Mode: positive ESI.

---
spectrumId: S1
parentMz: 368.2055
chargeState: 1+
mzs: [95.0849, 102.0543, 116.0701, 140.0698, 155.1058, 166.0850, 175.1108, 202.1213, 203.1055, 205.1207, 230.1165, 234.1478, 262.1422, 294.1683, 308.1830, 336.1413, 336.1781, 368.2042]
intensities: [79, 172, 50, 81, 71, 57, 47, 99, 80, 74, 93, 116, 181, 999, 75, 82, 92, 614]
assignment: ["C7H11+", "C4H8NO2+", "C5H10NO2+", "C7H10NO2+", "C9H15O2+", "C9H12NO2+", "C12H15O+ (C7H15NO5 lost)", "C13H16NO+ (C6H14O5 lost)", "C13H15O2+ (C6H15NO4 lost)", "C13H17O2+ (C6H13NO4 lost)", null, "C14H20NO2+ (C5H10O4 lost)", "C15H20NO3+ (C4H10O3 lost)", "C16H24NO4+ (C3H6O2 lost)", "C17H26NO4+ (C2H4O2 lost)", null, "C18H26NO5+ (CH4O lost)", "C19H30NO6+ (precursor)"]
ID: C19H30NO6+; most likely C19H29NO6 as [M+H]+. No structure assigned. Likely class: Carboxylic acids and derivatives. Confidence 0.93. Observed at 5.2 min.
Chance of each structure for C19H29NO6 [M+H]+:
  CCOC(=O)C1NCC(C(C)=CC=CC(C)C(=O)OC)C1CC(=O)OC (in silico): 0.11
  not listed: 0.89

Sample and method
Source given for the study: environmental samples
Mass spectrometer: LTQ Orbitrap Elite
Material: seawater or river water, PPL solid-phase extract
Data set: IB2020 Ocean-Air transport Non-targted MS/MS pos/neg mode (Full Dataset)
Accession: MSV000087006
